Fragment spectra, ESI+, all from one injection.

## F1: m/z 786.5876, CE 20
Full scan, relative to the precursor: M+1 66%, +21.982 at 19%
786.5929:0.156 = C44H85NO8P+ (precursor)
184.0703:1.000 = C5H15NO4P+
Annotation: Ion formula C44H85NO8P+; adduct and structure open. (p = 1.00). Elutes at 739 s.

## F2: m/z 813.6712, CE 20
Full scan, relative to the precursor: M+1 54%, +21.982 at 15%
813.6705:0.106 = C47H94N2O6P+ (precursor)
811.6541:0.052
811.5945:0.055
185.0755:0.081
184.0704:1.000 = C5H15NO4P+
Annotation: Lipid SM 42:2;O2 (C47H93N2O6P, [M+H]+); chains and positions are not fixed. (p = 0.90). Elutes at 716 s.

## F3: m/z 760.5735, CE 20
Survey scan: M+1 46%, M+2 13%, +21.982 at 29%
760.5726:0.321 = C42H83NO8P+ (precursor)
758.5585:0.045
184.0703:1.000 = C5H15NO4P+
Annotation: Ion C42H83NO8P+, likely [M+H]+ of C42H82NO8P; structure open. Class: Glycerophospholipids. (p = 0.96). Elutes at 745 s.

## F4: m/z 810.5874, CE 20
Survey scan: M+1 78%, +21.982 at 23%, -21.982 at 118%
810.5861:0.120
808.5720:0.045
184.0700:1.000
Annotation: Ion formula C46H85NO8P+; adduct and structure open. Class: Glycerophospholipids. (p = 1.00). Elutes at 748 s.

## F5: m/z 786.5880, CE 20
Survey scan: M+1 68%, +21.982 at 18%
786.5861:0.168
784.5660:0.045
185.0730:0.087
184.0703:1.000 = C5H15NO4P+
Annotation: Ion formula C44H85NO8P+; adduct and structure open. Class: Glycerophospholipids. (p = 1.00). Elutes at 714 s.

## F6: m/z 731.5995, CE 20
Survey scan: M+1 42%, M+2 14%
622.8965:0.059
621.8668:0.081
580.5528:0.064
554.2283:0.042
423.2821:0.047 = C21H44O6P+
274.0883:0.117
184.0712:1.000 = C5H15NO4P+
124.9970:0.076 = C4HN2O3+
60.0439:0.083 = C2H6NO+
Annotation: Level 3: SM 36:1;O2 | C41H83N2O6P | [M+H]+. Elutes at 774 s.

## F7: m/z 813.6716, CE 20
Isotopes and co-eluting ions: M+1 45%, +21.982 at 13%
813.6732:0.139 = C47H94N2O6P+ (precursor)
811.6591:0.045
185.0742:0.096
184.0704:1.000 = C5H15NO4P+
Annotation: Lipid SM 42:2;O2 (C47H93N2O6P, [M+H]+); chains and positions are not fixed. (p = 0.93). Elutes at 769 s.

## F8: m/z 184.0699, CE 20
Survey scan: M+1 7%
137.0212:0.559
126.8822:0.117
70.9495:0.117
55.0168:1.000 = C3H3O+
Annotation: Ion formula C5H15NO4P+; adduct and structure open. May be an in-source fragment. (p = 0.97). Elutes at 751 s.

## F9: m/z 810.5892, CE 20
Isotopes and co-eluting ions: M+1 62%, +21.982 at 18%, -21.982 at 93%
810.5888:0.197 = C46H85NO8P+ (precursor)
808.5733:0.072
185.0688:0.060
184.0701:1.000
86.0960:0.040 = C5H12N+
Annotation: Ion formula C46H85NO8P+; adduct and structure open. Class: Glycerophospholipids. (p = 0.99). Elutes at 761 s.

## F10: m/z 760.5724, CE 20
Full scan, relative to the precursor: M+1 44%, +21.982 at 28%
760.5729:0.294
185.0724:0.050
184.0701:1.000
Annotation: Ion formula C42H83NO8P+; adduct and structure open. Class: Glycerophospholipids. (p = 1.00). Elutes at 719 s.

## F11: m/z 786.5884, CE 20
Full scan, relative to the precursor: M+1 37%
786.5881:0.141 = C44H85NO8P+ (precursor)
184.0706:1.000 = C5H15NO4P+
Annotation: Ion formula C44H85NO8P+; adduct and structure open. Class: Glycerophospholipids. (p = 1.00). Elutes at 726 s.

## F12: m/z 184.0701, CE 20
180.0284:0.115
168.1352:0.115
164.1503:0.115
110.8786:0.115
62.9077:0.115
43.0167:1.000 = C2H3O+
Annotation: Ion formula C5H15NO4P+; adduct and structure open. May be an in-source fragment. (p = 0.98). Elutes at 735 s.

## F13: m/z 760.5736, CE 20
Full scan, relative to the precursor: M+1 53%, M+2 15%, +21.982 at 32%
760.5709:0.356
758.5533:0.090
184.0708:1.000 = C5H15NO4P+
124.9979:0.063 = C2H6O4P+
Annotation: Ion C42H83NO8P+, likely [M+H]+ of C42H82NO8P; structure open. Class: Glycerophospholipids. (p = 0.94). Elutes at 721 s.

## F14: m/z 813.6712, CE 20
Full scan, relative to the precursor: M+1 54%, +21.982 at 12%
813.6674:0.195
811.5860:0.053
207.9929:0.044
185.0738:0.060
184.0703:1.000 = C5H15NO4P+
124.9959:0.064 = C4HN2O3+
Annotation: Lipid SM 42:2;O2 (C47H93N2O6P, [M+H]+); chains and positions are not fixed. (p = 0.92). Elutes at 754 s.

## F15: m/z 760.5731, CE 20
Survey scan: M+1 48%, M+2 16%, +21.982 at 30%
760.5707:0.344
758.5518:0.090
185.0735:0.060
184.0703:1.000 = C5H15NO4P+
60.0795:0.064 = C3H10N+
Annotation: Ion C42H83NO8P+, likely [M+H]+ of C42H82NO8P; structure open. Class: Glycerophospholipids. (p = 0.91). Elutes at 734 s.

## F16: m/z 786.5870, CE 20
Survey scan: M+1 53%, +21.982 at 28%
786.5840:0.159
185.0726:0.057
184.0703:1.000 = C5H15NO4P+
124.9982:0.052 = C2H6O4P+
Annotation: Ion formula C44H85NO8P+; adduct and structure open. Class: Glycerophospholipids. (p = 1.00). Elutes at 779 s.

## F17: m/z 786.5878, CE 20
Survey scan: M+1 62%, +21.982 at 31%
786.5881:0.220 = C44H85NO8P+ (precursor)
784.5717:0.061
185.0726:0.043
184.0707:1.000 = C5H15NO4P+
124.9970:0.065
Annotation: Ion formula C44H85NO8P+; adduct and structure open. Class: Glycerophospholipids. (p = 1.00). Elutes at 740 s.

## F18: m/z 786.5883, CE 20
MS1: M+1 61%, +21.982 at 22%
786.5862:0.188
185.0757:0.073
184.0705:1.000 = C5H15NO4P+
124.9978:0.083 = C2H6O4P+
Annotation: Ion formula C44H85NO8P+; adduct and structure open. Class: Glycerophospholipids. (p = 1.00). Elutes at 765 s.

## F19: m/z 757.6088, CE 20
184.0702:1.000 = C5H15NO4P+
124.9983:0.042
Annotation: Lipid SM 38:2;O2 (C43H85N2O6P, [M+H]+); chains and positions are not fixed. (p = 0.94). Elutes at 763 s.

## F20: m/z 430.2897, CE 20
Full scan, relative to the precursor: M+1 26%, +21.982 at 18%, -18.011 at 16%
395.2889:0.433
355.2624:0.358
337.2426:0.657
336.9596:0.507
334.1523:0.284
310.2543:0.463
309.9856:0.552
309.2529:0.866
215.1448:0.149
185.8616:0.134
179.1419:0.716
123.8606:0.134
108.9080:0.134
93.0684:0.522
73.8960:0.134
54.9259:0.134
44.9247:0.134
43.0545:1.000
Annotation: No annotation. Elutes at 735 s.

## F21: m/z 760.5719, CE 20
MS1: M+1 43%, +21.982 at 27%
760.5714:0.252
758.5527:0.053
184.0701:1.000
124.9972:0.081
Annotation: Ion formula C42H83NO8P+; adduct and structure open. Class: Glycerophospholipids. (p = 1.00). Elutes at 747 s.

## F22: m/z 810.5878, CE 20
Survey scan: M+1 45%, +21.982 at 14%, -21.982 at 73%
810.5861:0.147
184.0701:1.000
86.0947:0.060 = C5H12N+
Annotation: Ion formula C46H85NO8P+; adduct and structure open. Class: Glycerophospholipids. (p = 1.00). Elutes at 709 s.

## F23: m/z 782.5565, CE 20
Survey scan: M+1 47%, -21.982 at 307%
782.5549:0.436 = C42H82NNaO8P+ (precursor)
780.5388:0.053
743.4091:0.045
724.8666:0.045
625.5121:0.049
600.4953:0.110 = C36H67NNaO4+
599.4835:0.042
578.5132:0.061
577.5193:0.054
369.9841:0.073
225.1547:0.046
184.0710:1.000
67.0529:0.054
Annotation: Ion formula C42H82NNaO8P+; adduct and structure open. Class: Glycerophospholipids. This ion alone may not settle the call. (p = 0.95). Elutes at 718 s.

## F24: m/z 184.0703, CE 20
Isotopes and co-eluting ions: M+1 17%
100.1364:0.250
93.0807:0.250
59.8943:0.250
57.0699:1.000 = C4H9+
Annotation: Ion formula C5H15NO4P+; adduct and structure open. May be an in-source fragment. (p = 0.97). Elutes at 763 s.

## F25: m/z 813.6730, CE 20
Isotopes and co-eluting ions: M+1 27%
813.6731:0.090 = C47H94N2O6P+ (precursor)
811.6546:0.045
185.0762:0.064
184.0703:1.000 = C5H15NO4P+
Annotation: Lipid SM 42:2;O2 (C47H93N2O6P, [M+H]+); chains and positions are not fixed. (p = 0.93). Elutes at 743 s.

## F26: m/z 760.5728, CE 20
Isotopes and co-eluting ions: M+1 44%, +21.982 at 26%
760.5716:0.253
758.5600:0.053
184.0707:1.000 = C5H15NO4P+
124.9978:0.075 = C2H6O4P+
86.0946:0.050 = C5H12N+
Annotation: Ion C42H83NO8P+, likely [M+H]+ of C42H82NO8P; structure open. (p = 0.93). Elutes at 759 s.

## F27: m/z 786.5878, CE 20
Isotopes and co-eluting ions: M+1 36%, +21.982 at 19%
786.5865:0.235
185.0740:0.109
184.0707:1.000 = C5H15NO4P+
124.9981:0.080 = C2H6O4P+
Annotation: Ion formula C44H85NO8P+; adduct and structure open. Class: Glycerophospholipids. (p = 1.00). Elutes at 752 s.

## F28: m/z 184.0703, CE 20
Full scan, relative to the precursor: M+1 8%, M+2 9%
152.0461:0.237 = C4H11NO3P+ (CH4O lost)
143.0135:0.237
75.1061:0.237
57.0105:0.237
47.9097:0.237
42.9299:0.263
41.0377:1.000 = C3H5+
41.0006:0.237 = C2HO+
Annotation: Ion formula C5H15NO4P+; adduct and structure open. May be an in-source fragment. (p = 0.98). Elutes at 710 s.

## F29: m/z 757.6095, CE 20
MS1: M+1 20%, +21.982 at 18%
185.0722:0.070
184.0706:1.000 = C5H15NO4P+
Annotation: Ion C43H86N2O6P+, likely [M+H]+ of C43H85N2O6P; structure open. Class: Sphingolipids. (p = 0.98). Elutes at 727 s.

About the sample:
Organism or sample type: Homo sapiens
Acquired on: Bruker TIMS tof MS
Extract: untreated raw urine
Material: urine
Run details: factor: Metabolite peak Area; sample source: Urine; chromatography: Reversed phase; Bruker Intensity Solo 1.8 C18-2 (2.1 × 100 mm 1.8 μm 90 Å)
Project: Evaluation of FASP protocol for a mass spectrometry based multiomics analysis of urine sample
